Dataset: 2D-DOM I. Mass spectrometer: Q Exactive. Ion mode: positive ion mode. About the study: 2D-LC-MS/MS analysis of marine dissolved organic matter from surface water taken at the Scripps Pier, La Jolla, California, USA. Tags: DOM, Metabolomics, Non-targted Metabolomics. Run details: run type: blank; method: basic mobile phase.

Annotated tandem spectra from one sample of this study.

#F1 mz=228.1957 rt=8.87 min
79.055:5 (C6H7+)
81.070:42 (C6H9+)
83.086:36 (C6H11+)
85.065:6 (C5H9O+)
91.055:5 (C7H7+)
93.070:12 (C7H9+)
95.086:100 (C7H11+)
97.065:8 (C6H9O+)
97.102:25 (C7H13+)
105.070:7 (C8H9+)
107.086:7 (C8H11+)
109.102:65 (C8H13+)
111.081:9 (C7H11O+)
111.117:4
119.086:15 (C9H11+)
121.101:6 (C9H13+)
123.081:5 (C8H11O+)
123.117:9 (C9H15+)
133.101:19 (C10H13+ loss of C3H13NO2)
135.117:6 (C10H15+ loss of C3H11NO2)
137.096:7
147.117:11 (C11H15+ loss of C2H11NO2)
149.132:6 (C11H17+ loss of C2H9NO2)
151.148:10 (C11H19+ loss of C2H7NO2)
175.148:56 (C13H19+ loss of 2 H2O + NH3)
193.159:25 (C13H21O+ loss of H2O + NH3)
211.169:8 (C13H23O2+ loss of NH3)
228.196:11 (precursor)
Identity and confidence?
Composition C13H26NO2+; not identified further. Likely class: Fatty Acyls.

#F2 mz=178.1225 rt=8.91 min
88.022:1
91.055:14 (C7H7+ loss of C4H9NO)
119.049:44 (C8H7O+ loss of C3H9N)
160.076:1
178.123:100 (precursor)
What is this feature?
Composition C11H16NO+; not identified further.
Possible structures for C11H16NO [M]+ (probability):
  trimethyl(phenacyl)azanium, C[N+](C)(C)CC(=O)c1ccccc1 51%
  other 49%

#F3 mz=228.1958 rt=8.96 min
79.055:5 (C6H7+)
81.071:42 (C6H9+)
83.086:38 (C6H11+)
85.065:7 (C5H9O+)
91.055:6 (C7H7+)
93.070:12 (C7H9+)
95.086:100 (C7H11+)
97.065:9 (C6H9O+)
97.102:26 (C7H13+)
105.070:6 (C8H9+)
107.086:7 (C8H11+)
109.102:69 (C8H13+)
111.081:12 (C7H11O+)
111.117:4 (C8H15+)
119.086:18 (C9H11+)
121.101:6 (C9H13+)
123.081:6 (C8H11O+)
123.117:8 (C9H15+)
133.101:20 (C10H13+ loss of C3H13NO2)
135.117:7 (C10H15+ loss of C3H11NO2)
137.096:9
147.117:11 (C11H15+ loss of C2H11NO2)
149.133:6 (C11H17+ loss of C2H9NO2)
151.148:12 (C11H19+ loss of C2H7NO2)
175.148:71 (C13H19+ loss of 2 H2O + NH3)
193.159:33 (C13H21O+ loss of H2O + NH3)
211.169:11 (C13H23O2+ loss of NH3)
228.196:16 (precursor)
Best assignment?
Composition C13H26NO2+; not identified further.

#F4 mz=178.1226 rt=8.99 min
91.055:15 (C7H7+ loss of C4H9NO)
119.049:46 (C8H7O+ loss of C3H9N)
160.076:1
178.123:100 (precursor)
Best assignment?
Composition C11H16NO+; not identified further.
Possible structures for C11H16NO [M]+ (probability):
  trimethyl(phenacyl)azanium, C[N+](C)(C)CC(=O)c1ccccc1 19%
  [(E)-2-(4-hydroxyphenyl)ethenyl]-trimethylazanium, C[N+](C)(C)C=Cc1ccc(O)cc1 6%
  trimethyl-(4-methylbenzoyl)azanium, Cc1ccc(C(=O)[N+](C)(C)C)cc1 6%
  (2-formylphenyl)methyl-trimethylazanium, C[N+](C)(C)Cc1ccccc1C=O 4%
  other 65%

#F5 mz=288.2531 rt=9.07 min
81.070:4 (C6H9+)
85.065:2
88.076:3 (C4H10NO+)
95.086:3 (C7H11+)
97.102:2
102.055:4 (C4H8NO2+)
106.087:3 (C4H12NO2+)
109.101:4 (C8H13+)
116.071:15 (C5H10NO2+)
123.117:2 (C9H15+)
141.127:1
148.977:2
183.174:60 (C12H23O+)
211.170:2
237.909:10
239.164:3
260.927:1
270.243:10 (C16H32NO2+ loss of H2O)
288.253:100 (precursor)
Best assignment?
Composition C16H34NO3+; not identified further.
Possible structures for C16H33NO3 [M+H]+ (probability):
  Lauryl diethanolamide, CCCCCCCCCCCC(=O)N(CCO)CCO 7%
  2-(dodecylamino)-3-hydroxybutanoic acid, CCCCCCCCCCCCNC(C(=O)O)C(C)O 3%
  other 90%

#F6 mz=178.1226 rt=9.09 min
88.022:1
91.055:16 (C7H7+ loss of C4H9NO)
119.049:46 (C8H7O+ loss of C3H9N)
178.123:100 (precursor)
Identity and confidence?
Composition C11H16NO+; not identified further.
Possible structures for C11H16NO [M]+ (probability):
  trimethyl(phenacyl)azanium, C[N+](C)(C)CC(=O)c1ccccc1 19%
  [(E)-2-(4-hydroxyphenyl)ethenyl]-trimethylazanium, C[N+](C)(C)C=Cc1ccc(O)cc1 6%
  trimethyl-(4-methylbenzoyl)azanium, Cc1ccc(C(=O)[N+](C)(C)C)cc1 6%
  (2-formylphenyl)methyl-trimethylazanium, C[N+](C)(C)Cc1ccccc1C=O 4%
  other 65%

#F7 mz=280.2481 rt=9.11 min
89.060:78
91.055:6 (C7H7+)
107.071:5 (C4H11O3+)
129.070:5
130.086:3
133.086:15
151.097:100 (C6H15O4+)
205.102:3
207.117:7
263.222:8 (C14H31O4+ loss of NH3)
Which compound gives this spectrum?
C14H34NO4+; most likely C14H30O4 as [M+NH4]+. No structure assigned. Likely class: Organooxygen compounds.
Possible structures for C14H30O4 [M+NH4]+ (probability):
  2-[2-(2-octoxyethoxy)ethoxy]ethanol, CCCCCCCCOCCOCCOCCO 43%
  other 57%

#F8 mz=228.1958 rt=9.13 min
81.071:46 (C6H9+)
83.086:38 (C6H11+)
91.055:6 (C7H7+)
93.071:12 (C7H9+)
95.086:100 (C7H11+)
96.112:6
97.065:6 (C6H9O+)
97.102:23 (C7H13+)
100.076:5 (C5H10NO+)
105.070:6 (C8H9+)
107.086:7 (C8H11+)
109.102:48 (C8H13+)
111.081:12 (C7H11O+)
119.086:27 (C9H11+)
121.101:6 (C9H13+)
133.101:26 (C10H13+ loss of C3H13NO2)
137.096:7
149.132:7 (C11H17+ loss of C2H9NO2)
151.148:11 (C11H19+ loss of C2H7NO2)
161.133:14 (C12H17+ loss of CH9NO2)
175.148:52 (C13H19+ loss of 2 H2O + NH3)
193.159:19 (C13H21O+ loss of H2O + NH3)
196.170:15 (C12H22NO+ loss of CH4O)
211.169:15 (C13H23O2+ loss of NH3)
228.195:79 (precursor)
Identity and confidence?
Composition C13H26NO2+; not identified further. Likely class: Fatty Acyls.

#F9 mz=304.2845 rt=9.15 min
85.102:4 (C6H13+)
86.061:3 (C4H8NO+)
88.076:4 (C4H10NO+)
104.071:1 (C4H10NO2+)
118.087:5 (C5H12NO2+)
122.081:34 (C4H12NO3+)
256.263:21 (C16H34NO+ loss of CH4O2)
286.243:1
286.273:2
304.285:100 (precursor)
What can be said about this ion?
Composition C17H38NO3+; not identified further. Likely class: Organonitrogen compounds.

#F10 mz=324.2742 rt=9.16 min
89.060:100 (C4H9O2+)
106.087:35
107.071:10 (C4H11O3+)
130.087:2
133.086:53 (C6H13O3+)
151.097:9 (C6H15O4+)
177.112:10 (C8H17O4+)
195.123:95 (C8H19O5+)
203.143:3
219.174:98
279.100:4
307.248:19 (C16H35O5+ loss of NH3)
What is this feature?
Composition C16H38NO5+; not identified further.

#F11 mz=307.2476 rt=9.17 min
89.060:100 (C4H9O2+)
107.071:8 (C4H11O3+)
121.101:2
133.086:50 (C6H13O3+)
142.107:2
151.097:8 (C6H15O4+)
177.113:4 (C8H17O4+)
179.106:2
195.123:46 (C8H19O5+)
279.100:4
Best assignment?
Composition C16H35O5+; not identified further. Likely class: Organooxygen compounds.

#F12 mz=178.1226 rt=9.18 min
88.022:1
91.055:16 (C7H7+ loss of C4H9NO)
119.049:46 (C8H7O+ loss of C3H9N)
178.123:100 (precursor)
Best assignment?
Composition C11H16NO+; not identified further.
Possible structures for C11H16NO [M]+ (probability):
  trimethyl(phenacyl)azanium, C[N+](C)(C)CC(=O)c1ccccc1 19%
  [(E)-2-(4-hydroxyphenyl)ethenyl]-trimethylazanium, C[N+](C)(C)C=Cc1ccc(O)cc1 6%
  trimethyl-(4-methylbenzoyl)azanium, Cc1ccc(C(=O)[N+](C)(C)C)cc1 6%
  (2-formylphenyl)methyl-trimethylazanium, C[N+](C)(C)Cc1ccccc1C=O 4%
  other 65%
